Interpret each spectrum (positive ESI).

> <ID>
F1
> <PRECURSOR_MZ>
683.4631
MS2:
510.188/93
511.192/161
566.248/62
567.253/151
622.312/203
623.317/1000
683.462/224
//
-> Unknown. tR 280 s.

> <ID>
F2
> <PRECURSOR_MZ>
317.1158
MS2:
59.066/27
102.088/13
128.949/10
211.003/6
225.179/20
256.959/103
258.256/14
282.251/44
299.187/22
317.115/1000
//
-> Unassigned. tR 302 s.

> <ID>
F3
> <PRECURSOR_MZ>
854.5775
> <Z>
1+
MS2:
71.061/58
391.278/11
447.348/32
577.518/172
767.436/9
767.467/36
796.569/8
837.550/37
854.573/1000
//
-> Lipid: PI 34:1 (C43H81O13P, [M+NH4]+). Only the total of carbons and double bonds is known. tR 333 s.
Peak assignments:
854.573 C43H85NO13P+ (precursor)
837.550 C43H82O13P+
796.569 C41H83NO11P+
767.467 C38H72O13P+
577.518 C37H69O4+
447.348 C28H47O4+

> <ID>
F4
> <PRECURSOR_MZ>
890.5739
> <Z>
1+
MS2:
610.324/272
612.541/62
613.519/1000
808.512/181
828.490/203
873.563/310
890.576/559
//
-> Lipid: PI 37:4 (C46H81O13P, [M+NH4]+). tR 336 s.
Peak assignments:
890.576 C46H85NO13P+ (precursor)
808.512 C44H75NO10P+
613.519 C40H69O4+

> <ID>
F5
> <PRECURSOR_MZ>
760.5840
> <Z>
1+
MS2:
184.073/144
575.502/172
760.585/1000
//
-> Lipid PC 34:1 (C42H82NO8P, [M+H]+); chains and positions are not fixed. (p = 0.93). tR 338 s.
Peak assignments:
760.585 C42H83NO8P+ (precursor)
575.502 C37H67O4+
184.073 C5H15NO4P+

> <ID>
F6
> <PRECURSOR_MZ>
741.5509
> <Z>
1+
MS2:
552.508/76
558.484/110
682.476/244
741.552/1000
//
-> Likely formula C39H79N2O7P ([M+Na]+, ion C39H79N2NaO7P+). (p = 0.94). tR 343 s.
Peak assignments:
741.552 C39H79N2NaO7P+ (precursor)
682.476 C36H70NNaO7P+

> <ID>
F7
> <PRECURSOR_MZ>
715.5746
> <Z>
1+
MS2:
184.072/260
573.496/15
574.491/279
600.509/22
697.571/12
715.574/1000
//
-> Level 3: SM 35:2;O2 | C40H79N2O6P | [M+H]+. tR 350 s.
Peak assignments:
715.574 C40H80N2O6P+ (precursor)
600.509 C35H71NO4P+
184.072 C5H15NO4P+

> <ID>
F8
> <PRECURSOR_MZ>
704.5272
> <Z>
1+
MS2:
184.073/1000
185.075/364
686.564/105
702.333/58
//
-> Likely formula C38H74NO8P ([M+H]+, ion C38H75NO8P+). (p = 0.98). tR 352 s.
Peak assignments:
184.073 C5H15NO4P+

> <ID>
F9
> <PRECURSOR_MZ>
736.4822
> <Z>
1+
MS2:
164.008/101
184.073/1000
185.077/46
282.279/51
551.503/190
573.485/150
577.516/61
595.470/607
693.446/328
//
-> The ion is C39H72NNaO8P+. (p = 0.96). tR 361 s.
Peak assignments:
693.446 C37H67NaO8P+
282.279 C18H36NO+
164.008 C2H8NNaO4P+

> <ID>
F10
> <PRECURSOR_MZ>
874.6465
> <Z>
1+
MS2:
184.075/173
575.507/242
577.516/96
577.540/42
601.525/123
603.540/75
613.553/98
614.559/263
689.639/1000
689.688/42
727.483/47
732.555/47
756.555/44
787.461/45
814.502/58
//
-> Likely formula C48H92NO10P ([M+H]+, ion C48H93NO10P+). (p = 0.93). tR 367 s.
Peak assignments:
732.555 C40H79NO8P+
614.559 C37H77NO3P+
613.553 C41H73O3+
577.516 C37H69O4+
575.507 C37H67O4+
184.075 C12H10NO+

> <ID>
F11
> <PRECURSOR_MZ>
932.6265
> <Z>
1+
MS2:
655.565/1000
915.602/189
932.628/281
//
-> Likely formula C49H87O13P ([M+NH4]+, ion C49H91NO13P+). (p = 1.00). tR 379 s.
Peak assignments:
932.628 C49H91NO13P+ (precursor)
655.565 C43H75O4+

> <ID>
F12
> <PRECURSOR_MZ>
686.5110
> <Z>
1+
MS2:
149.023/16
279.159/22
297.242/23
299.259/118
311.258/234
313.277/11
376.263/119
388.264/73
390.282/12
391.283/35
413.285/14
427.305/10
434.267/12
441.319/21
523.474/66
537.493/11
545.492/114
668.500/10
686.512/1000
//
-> Likely formula C38H72NO7P ([M+H]+, ion C38H73NO7P+). (p = 0.96). tR 387 s.
Peak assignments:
686.512 C38H73NO7P+ (precursor)
668.500 C38H71NO6P+
545.492 C36H65O3+
523.474 C33H63O4+
434.267 C21H41NO6P+
391.283 C24H39O4+
311.258 C19H35O3+
299.259 C18H35O3+
297.242 C18H33O3+
279.159 C16H23O4+
149.023 C8H5O3+

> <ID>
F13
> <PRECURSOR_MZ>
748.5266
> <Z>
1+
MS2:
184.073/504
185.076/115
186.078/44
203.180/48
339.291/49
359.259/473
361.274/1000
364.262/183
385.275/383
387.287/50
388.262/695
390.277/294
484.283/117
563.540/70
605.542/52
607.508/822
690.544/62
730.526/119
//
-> The ion is C43H75NO7P+. (p = 1.00). tR 389 s.
Peak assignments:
607.508 C41H67O3+
563.540 C37H71O3+
484.283 C25H43NO6P+
387.287 C25H39O3+
385.275 C25H37O3+
361.274 C23H37O3+
359.259 C23H35O3+
203.180 C15H23+
184.073 C5H15NO4P+

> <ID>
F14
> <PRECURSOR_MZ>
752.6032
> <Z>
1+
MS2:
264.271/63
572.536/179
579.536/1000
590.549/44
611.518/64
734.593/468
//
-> Likely formula C44H81NO8 ([M+H]+, ion C44H82NO8+). (p = 0.95). tR 389 s.
Peak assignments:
734.593 C44H80NO7+
590.549 C38H72NO3+
579.536 C37H71O4+

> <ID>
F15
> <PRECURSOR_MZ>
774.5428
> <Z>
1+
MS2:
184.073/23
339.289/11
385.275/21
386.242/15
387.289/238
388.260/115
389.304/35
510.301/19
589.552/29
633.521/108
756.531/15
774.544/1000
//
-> The ion is C45H77NO7P+. (p = 0.99). tR 391 s.
Peak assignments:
774.544 C45H77NO7P+ (precursor)
756.531 C45H75NO6P+
589.552 C39H73O3+
510.301 C27H45NO6P+
389.304 C25H41O3+
387.289 C25H39O3+
385.275 C25H37O3+
339.289 C21H39O3+
184.073 C5H15NO4P+

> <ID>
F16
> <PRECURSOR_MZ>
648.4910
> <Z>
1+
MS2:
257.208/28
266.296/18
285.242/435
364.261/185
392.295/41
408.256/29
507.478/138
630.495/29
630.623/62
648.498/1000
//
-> Likely formula C35H70NO7P ([M+H]+, ion C35H71NO7P+). (p = 0.98). tR 393 s.
Peak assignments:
648.498 C35H71NO7P+ (precursor)
507.478 C33H63O3+
392.295 C20H43NO4P+
364.261 C18H39NO4P+
285.242 C17H33O3+

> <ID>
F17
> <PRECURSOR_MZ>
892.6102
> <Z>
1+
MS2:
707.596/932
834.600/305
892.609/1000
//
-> Lipid: PS 44:6 (C50H86NO10P, [M+H]+). Sum composition; the individual chains are not resolved. tR 394 s.
Peak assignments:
892.609 C50H87NO10P+ (precursor)
834.600 C48H85NO8P+

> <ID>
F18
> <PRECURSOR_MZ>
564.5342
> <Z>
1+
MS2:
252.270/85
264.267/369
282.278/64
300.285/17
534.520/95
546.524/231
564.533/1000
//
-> Head-group and chain ions give ceramide: Cer 18:1;O2/18:1, C36H69NO3, [M+H]+. Double-bond positions are not determined. tR 397 s.
Peak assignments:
564.533 C36H70NO3+ (precursor)
546.524 C36H68NO2+
534.520 C35H68NO2+
282.278 C18H36NO+
264.267 C18H34N+
252.270 C17H34N+

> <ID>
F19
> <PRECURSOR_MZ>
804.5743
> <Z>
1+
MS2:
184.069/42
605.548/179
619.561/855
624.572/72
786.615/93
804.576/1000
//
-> PS 37:1, C43H82NO10P, [M+H]+; phosphatidylserine by its class-specific fragments. Sum composition; the individual chains are not resolved. tR 406 s.
Peak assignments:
804.576 C43H83NO10P+ (precursor)
624.572 C42H74NO2+
605.548 C39H73O4+

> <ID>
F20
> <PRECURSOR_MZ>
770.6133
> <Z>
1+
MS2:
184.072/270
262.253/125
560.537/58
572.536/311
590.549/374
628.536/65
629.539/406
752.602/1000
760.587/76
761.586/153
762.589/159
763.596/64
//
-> Likely formula C44H83NO9 ([M+H]+, ion C44H84NO9+). (p = 0.98). tR 409 s.
Peak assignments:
752.602 C44H82NO8+
590.549 C38H72NO3+
560.537 C37H70NO2+
262.253 C18H32N+
184.072 C9H12O4+•

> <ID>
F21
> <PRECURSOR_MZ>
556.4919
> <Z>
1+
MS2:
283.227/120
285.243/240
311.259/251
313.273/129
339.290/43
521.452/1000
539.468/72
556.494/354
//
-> DG 30:1, C33H62O5, [M+NH4]+; diacylglycerol by its class-specific fragments. Only the total of carbons and double bonds is known. tR 415 s.
Peak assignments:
556.494 C33H66NO5+ (precursor)
539.468 C33H63O5+
521.452 C33H61O4+
339.290 C21H39O3+
313.273 C19H37O3+
311.259 C19H35O3+
285.243 C17H33O3+
283.227 C17H31O3+

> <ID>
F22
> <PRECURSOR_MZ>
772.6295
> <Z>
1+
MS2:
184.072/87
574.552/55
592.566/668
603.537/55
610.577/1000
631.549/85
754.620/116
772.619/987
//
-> Likely formula C44H85NO9 ([M+H]+, ion C44H86NO9+). Class: Sphingolipids. (p = 0.98). tR 420 s.
Peak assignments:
772.619 C44H86NO9+ (precursor)
754.620 C44H84NO8+
631.549 C37H75O7+
610.577 C38H76NO4+
592.566 C38H74NO3+
574.552 C38H72NO2+

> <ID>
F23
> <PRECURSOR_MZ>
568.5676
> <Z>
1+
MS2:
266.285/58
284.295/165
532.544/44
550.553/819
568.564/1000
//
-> The ion is C36H74NO3+. Class: Sphingolipids. (p = 1.00). tR 422 s.
Peak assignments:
568.564 C36H74NO3+ (precursor)
550.553 C36H72NO2+
532.544 C36H70NO+
284.295 C18H38NO+
266.285 C18H36N+

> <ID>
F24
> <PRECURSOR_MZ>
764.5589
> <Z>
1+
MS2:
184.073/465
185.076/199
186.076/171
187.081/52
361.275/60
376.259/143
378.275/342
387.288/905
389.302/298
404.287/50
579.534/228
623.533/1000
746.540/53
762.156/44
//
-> The ion is C44H79NO7P+. (p = 0.93). tR 423 s.
Peak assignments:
579.534 C37H71O4+
389.302 C25H41O3+
387.288 C25H39O3+
378.275 C19H41NO4P+
376.259 C19H39NO4P+
361.275 C23H37O3+
186.076 C8H12NO4+
184.073 C5H15NO4P+

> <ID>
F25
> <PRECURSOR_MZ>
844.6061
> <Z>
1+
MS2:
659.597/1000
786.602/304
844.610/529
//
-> Likely formula C46H86NO10P ([M+H]+, ion C46H87NO10P+). (p = 1.00). tR 424 s.
Peak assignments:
844.610 C46H87NO10P+ (precursor)
786.602 C44H85NO8P+
659.597 C43H79O4+

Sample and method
Organism: Mus musculus
Study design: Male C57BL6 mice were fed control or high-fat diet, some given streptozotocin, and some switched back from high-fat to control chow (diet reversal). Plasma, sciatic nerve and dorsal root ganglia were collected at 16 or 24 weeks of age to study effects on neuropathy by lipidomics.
Material: sciatic nerve
Time: 24 weeks of age
Treatment: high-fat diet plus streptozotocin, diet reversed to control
Strain: C57BL/6
Title: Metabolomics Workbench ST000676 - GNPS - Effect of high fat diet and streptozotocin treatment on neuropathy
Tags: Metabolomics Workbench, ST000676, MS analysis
